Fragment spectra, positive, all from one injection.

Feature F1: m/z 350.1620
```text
104.067[46]
110.072[38]
112.085[42]
114.127[44] "C7H16N+"
116.069[130] "C5H10NO2+"
120.078[40]
126.125[44]
128.143[70] "C8H18N+"
129.103[83]
135.826[37]
141.112[47]
143.074[49]
144.069[37]
164.028[49]
172.133[207] "C9H18NO2+"
173.130[55] "C13H17+"
174.133[36]
178.037[34]
179.037[388] "C9H8ClN2+"
179.078[40]
180.036[82]
181.035[96]
191.037[134] "C10H8ClN2+"
192.040[92]
193.029[93]
199.107[38]
205.051[99] "C11H10ClN2+"
206.055[57]
247.099[999] "C14H16ClN2+"
248.102[149]
249.095[234]
250.103[48]
272.134[43]
292.156[92] "C16H23ClN3+ (C2H2O2 lost)"
294.152[44]
350.162[260] "C18H25ClN3O2+ (precursor)"
```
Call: C18H25ClN3O2+; most likely C18H24ClN3O2 as [M+H]+. No structure assigned. Class: Quinolines and derivatives. Observed at 153 s.
Structure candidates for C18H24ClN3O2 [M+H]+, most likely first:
  0.22 CCN(CCCC(C)Nc1ccnc2cc(Cl)ccc12)CC(=O)O (in silico)
  0.78 none of these

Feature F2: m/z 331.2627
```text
91.054[385] "C7H7+"
95.085[345] "C7H11+"
105.069[999] "C8H9+"
106.074[217]
107.084[453] "C8H11+"
117.068[221] "C9H9+"
119.085[728] "C9H11+"
121.103[376]
131.085[544] "C10H11+"
133.100[796] "C10H13+"
134.104[305]
135.115[999] "C10H15+"
145.101[487] "C11H13+"
147.117[857] "C11H15+"
149.132[361] "C11H17+"
159.116[341] "C12H15+"
161.131[889] "C12H17+"
163.148[237] "C12H19+"
171.117[392] "C13H15+"
173.133[277] "C13H17+"
175.110[255] "C12H15O+"
175.149[557] "C13H19+"
177.122[260]
189.162[496] "C14H21+"
193.125[232]
195.134[208]
203.180[562] "C15H23+"
209.154[257] "C13H21O2+"
215.177[214] "C16H23+"
235.170[259] "C15H23O2+ (C7H12 lost)"
247.169[462] "C16H23O2+ (C6H12 lost)"
249.183[266] "C16H25O2+ (C6H10 lost)"
261.182[300] "C17H25O2+ (C5H10 lost)"
275.203[304] "C18H27O2+ (C4H8 lost)"
289.215[235] "C19H29O2+ (C3H6 lost)"
331.264[805] "C22H35O2+ (precursor)"
```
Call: The ion is C22H35O2+. Observed at 668 s.

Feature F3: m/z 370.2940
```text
95.083[35]
101.976[35]
102.090[34] "C5H12NO+"
107.088[77]
118.864[32]
118.966[32]
121.100[45] "C9H13+"
122.113[36]
123.081[34] "C8H11O+"
128.113[33]
129.076[36]
130.850[31]
135.117[70] "C10H15+"
144.102[243] "C7H14NO2+"
149.023[31]
149.133[72] "C11H17+"
157.046[42]
177.067[32]
180.889[34]
188.919[37]
191.177[208] "C14H23+"
209.190[91] "C14H25O+"
209.873[33]
210.194[45]
268.259[36]
269.177[42] "C15H25O4+"
270.979[38]
271.988[32]
273.287[32]
289.985[35]
295.033[33]
311.220[262] "C18H31O4+ (C3H9N lost)"
312.223[60]
329.796[37]
355.947[51]
370.294[999] "C21H40NO4+ (precursor)"
```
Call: The ion is C21H40NO4+. Observed at 475 s.

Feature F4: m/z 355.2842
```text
95.087[419] "C7H11+"
96.089[104]
97.064[167] "C6H9O+"
105.070[228] "C8H9+"
107.085[216] "C8H11+"
108.874[119]
109.103[429]
119.085[240] "C9H11+"
119.155[118]
121.103[340]
123.116[333] "C9H15+"
133.101[413] "C10H13+"
134.107[114]
135.117[228] "C10H15+"
136.116[99]
137.131[136] "C10H17+"
141.153[97]
147.117[572] "C11H15+"
149.131[216] "C11H17+"
151.148[101] "C11H19+"
161.079[98] "C7H13O4+"
161.132[575] "C12H17+"
163.148[165] "C12H19+"
165.133[99]
169.158[106] "C11H21O+"
175.147[233] "C13H19+"
177.165[97]
181.160[131] "C12H21O+"
189.163[309] "C14H21+"
203.181[129]
245.227[331] "C18H29+"
246.231[139]
263.236[999] "C18H31O+ (C3H8O3 lost)"
264.245[123]
337.270[382] "C21H37O3+ (H2O lost)"
355.284[349] "C21H39O4+ (precursor)"
```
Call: C21H39O4+; most likely C21H38O4 as [M+H]+. No structure assigned. Observed at 614 s.

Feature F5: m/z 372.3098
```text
95.059[29]
123.117[29] "C9H15+"
129.076[30]
136.059[32] "C4H10NO4+"
144.101[275] "C7H14NO2+"
145.054[36]
153.160[29]
159.114[29]
162.118[27]
168.996[30]
178.988[29]
202.003[29]
204.028[26]
210.894[29]
211.204[126] "C14H27O+"
229.215[81] "C14H29O2+"
247.228[41] "C14H31O3+"
266.820[34]
268.990[27]
271.218[33]
280.812[31]
289.941[31]
302.091[26]
308.801[27]
308.991[31]
311.825[28]
313.235[292] "C18H33O4+ (C3H9N lost)"
314.241[116]
332.051[28]
334.029[29]
335.116[26]
335.232[27]
355.207[26]
355.949[34]
372.309[999] "C21H42NO4+ (precursor)"
```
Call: The ion is C21H42NO4+. Class: Fatty Acyls. Observed at 501 s.

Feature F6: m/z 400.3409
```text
85.028[21] "C4H5O2+"
89.967[15]
95.085[18] "C7H11+"
109.101[28] "C8H13+"
115.962[31]
116.967[25]
117.960[59]
118.963[18]
119.954[19]
131.944[16]
133.972[28]
144.102[146] "C7H14NO2+"
149.984[18]
151.144[22]
159.966[19]
161.967[21]
162.112[28] "C7H16NO3+"
207.983[15]
239.236[118] "C16H31O+"
240.242[21]
243.952[15]
244.056[15]
246.923[16]
248.975[19]
257.246[35] "C16H33O2+"
269.939[26]
278.969[18]
289.951[18]
331.949[17]
341.268[425] "C20H37O4+ (C3H9N lost)"
342.271[36]
355.955[15]
375.954[22]
393.969[25]
395.975[18]
400.341[999] "C23H46NO4+ (precursor)"
```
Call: The ion is C23H46NO4+. Class: Fatty Acyls. Observed at 548 s.

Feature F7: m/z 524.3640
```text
104.105[160] "C5H14NO+"
124.998[62] "C2H6O4P+"
184.071[999] "C5H15NO4P+"
185.074[63]
341.299[58]
506.350[49]
524.364[170] "C26H55NO7P+ (precursor)"
```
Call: The ion is C26H55NO7P+. Class: Glycerophospholipids. Observed at 567 s.

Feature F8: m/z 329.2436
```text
91.053[272]
105.067[608]
107.084[247]
109.101[355] "C8H13+"
117.068[907]
119.084[503]
121.100[389]
123.115[327]
129.067[302]
131.083[884]
133.099[804]
141.067[239]
143.084[588]
145.099[999]
147.115[664]
149.131[295]
157.099[357]
159.114[548]
161.093[325] "C9H14NaO+"
161.131[512]
163.145[326]
171.113[370]
173.130[337]
175.147[319]
183.115[280]
185.129[491]
187.108[284] "C11H16NaO+"
187.147[490]
201.159[339]
207.136[235]
215.175[417]
259.165[295] "C15H24NaO2+ (C5H10 lost)"
269.225[260]
273.178[256]
311.235[291] "C20H32NaO+ (H2O lost)"
329.241[720] "C20H34NaO2+ (precursor)"
```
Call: Level 4: C20H34O2 | [M+Na]+. Observed at 653 s.

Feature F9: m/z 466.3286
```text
155.009[72] "C3H8O5P+"
286.987[32]
294.314[999] "C20H40N+"
295.317[283]
296.323[42]
312.325[298] "C20H42NO+"
313.327[76]
392.290[88] "C20H43NO4P+ (C3H6O2 lost)"
393.299[46]
448.314[101] "C23H47NO5P+ (H2O lost)"
464.304[34]
466.330[142] "C23H49NO6P+ (precursor)"
```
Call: The ion is C23H49NO6P+. Observed at 577 s.

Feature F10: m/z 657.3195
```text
110.071[151] "C5H8N3+"
120.079[213]
129.102[263]
136.076[238] "C8H10NO+"
143.114[127]
155.081[147] "C7H11N2O2+"
157.094[221] "C5H14N2NaO2+"
157.114[121]
183.149[134] "C10H19N2O+"
185.166[140]
187.108[117]
199.109[118]
212.097[184]
214.163[194] "C7H21N5NaO+"
215.099[138]
217.075[158]
226.155[193]
241.079[147]
247.148[158]
264.154[185]
276.924[137]
284.182[118]
311.132[167]
325.668[117]
355.159[131]
381.208[164]
399.231[134]
424.223[121]
428.216[131]
439.164[146]
469.278[166]
478.272[141]
510.250[481]
511.264[173]
521.323[117]
657.316[999] "C30H46N6NaO9+ (precursor)"
```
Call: C30H46N6NaO9+; most likely C30H46N6O9 as [M+Na]+. No structure assigned. Another ion of the same compound would help confirm this. Observed at 300 s.

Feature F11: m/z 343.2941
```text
183.174[106] "C12H23O+"
240.232[999] "C15H30NO+"
241.234[143]
```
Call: The ion is C19H39N2O3+. Observed at 413 s.

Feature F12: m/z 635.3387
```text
110.071[166] "C5H8N3+"
116.074[175]
120.081[401]
129.100[210]
136.073[175]
141.100[164]
143.116[762]
155.083[192]
159.076[522] "C6H11N2O3+"
166.085[616] "C9H12NO2+"
171.113[999] "C8H15N2O2+"
172.110[177]
173.070[178] "C10H9N2O+"
187.072[813]
199.102[217] "C4H15N4O5+"
199.180[281] "C11H23N2O+"
200.141[251]
213.084[166]
227.069[168]
227.142[225] "C16H19O+"
244.093[297] "C9H14N3O5+"
255.127[291] "C7H19N4O6+"
277.118[556]
284.195[392] "C14H26N3O3+"
295.125[190]
300.155[819] "C13H22N3O5+"
329.185[164] "C19H25N2O3+"
334.139[211] "C16H20N3O5+"
341.225[242]
352.153[217] "C21H22NO4+"
357.178[342]
358.177[168]
368.221[190]
442.262[282]
465.238[165] "C27H33N2O5+"
470.263[364]
```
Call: C30H47N6O9+; most likely C30H46N6O9 as [M+H]+. No structure assigned. Observed at 301 s.

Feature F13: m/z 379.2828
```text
95.086[350] "C7H11+"
105.069[453] "C8H9+"
107.084[294] "C8H11+"
117.071[310] "C9H9+"
119.086[685] "C9H11+"
121.101[364] "C9H13+"
129.070[496] "C10H9+"
130.076[190]
131.086[234] "C10H11+"
133.100[632] "C10H13+"
143.087[469]
145.101[225] "C11H13+"
147.080[230] "C10H11O+"
147.117[627] "C11H15+"
149.095[232] "C10H13O+"
149.131[180] "C11H17+"
157.101[323] "C12H13+"
159.115[396] "C12H15+"
161.134[228]
162.136[181]
171.115[531] "C13H15+"
173.132[258] "C13H17+"
175.109[355] "C12H15O+"
175.148[510] "C13H19+"
177.163[194] "C13H21+"
183.120[263]
185.135[514]
189.126[339] "C13H17O+"
189.162[398] "C14H21+"
199.147[226] "C15H19+"
203.177[768] "C15H23+"
205.195[209] "C15H25+"
213.164[258]
245.228[327] "C18H29+"
269.225[634] "C20H29+"
287.237[999] "C20H31O+ (C3H8O3 lost)"
```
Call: The ion is C23H39O4+. Observed at 610 s.

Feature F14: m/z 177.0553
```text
93.034[39]
121.029[322] "C7H5O2+ (C3H4O lost)"
122.033[36]
149.024[999] "C8H5O3+ (C2H4 lost)"
150.027[122]
```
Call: The ion is C10H9O3+. Observed at 405 s.
Structure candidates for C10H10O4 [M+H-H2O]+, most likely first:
  0.22 Monoethyl phthalate, CCOC(=O)c1ccccc1C(=O)O
  0.78 none of these

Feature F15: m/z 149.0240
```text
93.034[266] "C6H5O+ (C2O2 lost)"
94.040[84]
111.042[57]
121.028[577] "C7H5O2+ (CO lost)"
122.030[79]
149.024[999] "C8H5O3+ (precursor)"
```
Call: The ion is C8H5O3+. Observed at 405 s.

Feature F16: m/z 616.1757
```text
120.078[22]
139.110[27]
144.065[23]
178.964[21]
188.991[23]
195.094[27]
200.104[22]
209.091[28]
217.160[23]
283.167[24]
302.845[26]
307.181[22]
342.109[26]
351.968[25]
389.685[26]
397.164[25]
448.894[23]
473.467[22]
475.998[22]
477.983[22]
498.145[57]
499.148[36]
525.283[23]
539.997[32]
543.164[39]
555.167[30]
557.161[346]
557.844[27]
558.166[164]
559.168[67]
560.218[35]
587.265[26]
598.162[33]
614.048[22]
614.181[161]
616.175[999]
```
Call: No annotation. Observed at 434 s.

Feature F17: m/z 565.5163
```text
95.085[96] "C7H11+"
97.100[48] "C7H13+"
107.086[60] "C8H11+"
109.101[132] "C8H13+"
111.081[72] "C7H11O+"
111.116[97] "C8H15+"
121.101[192] "C9H13+"
122.105[66]
123.117[82] "C9H15+"
125.096[87] "C8H13O+"
135.116[304] "C10H15+"
139.112[182] "C9H15O+"
149.132[251] "C11H17+"
151.147[112] "C11H19+"
153.127[221] "C10H17O+"
157.122[63] "C9H17O2+"
163.148[218] "C12H19+"
166.164[51]
167.143[154] "C11H19O+"
171.137[92] "C10H19O2+"
177.162[128] "C13H21+"
181.158[130] "C12H21O+"
185.152[55] "C11H21O2+"
191.179[100] "C14H23+"
195.173[130] "C13H23O+"
199.169[51] "C12H23O2+"
205.195[79] "C15H25+"
209.189[81] "C14H25O+"
223.206[70] "C15H27O+"
247.241[635] "C18H31+"
248.245[107]
265.252[999] "C18H33O+"
266.254[222]
283.260[132] "C18H35O2+"
529.494[142] "C36H65O2+ (2 H2O lost)"
530.498[60]
```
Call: The ion is C36H69O4+. Class: Fatty Acyls. Observed at 696 s.

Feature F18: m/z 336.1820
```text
90.070[32]
102.091[77] "C5H12NO+"
107.046[31]
120.085[32]
135.031[32]
136.991[35]
144.968[41]
153.068[30]
156.067[72]
158.153[268] "C9H20NO+"
164.024[35]
179.035[245] "C9H8ClN2+"
191.036[126] "C10H8ClN2+"
205.056[47]
207.058[62]
223.162[34]
235.083[34]
245.892[30]
247.057[33]
247.099[999] "C14H16ClN2+ (C4H11NO lost)"
248.101[170]
249.096[279]
250.097[33]
250.851[31]
287.994[36]
291.123[30]
336.180[121] "C18H27ClN3O+ (precursor)"
```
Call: C18H26ClN3O, [M+H]+: Hydroxychloroquine or an isomer (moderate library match). c1cc2c(NC(C)CCCN(CC)CCO)ccnc2cc1Cl. Belongs to Quinolines and derivatives. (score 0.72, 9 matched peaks). Observed at 74 s.

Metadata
Sample origin: Homo sapiens
Acquired on: maXis
Preparation in this study: 2013 protocol into aqueous and organic fractions; UPLC-QTOF MS on a maXis instrument.
Material: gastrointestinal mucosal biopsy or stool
Method: aqueous extract, maXis
Dataset: Human dataset
Keywords: Human, Gastrointestinal tract
MassIVE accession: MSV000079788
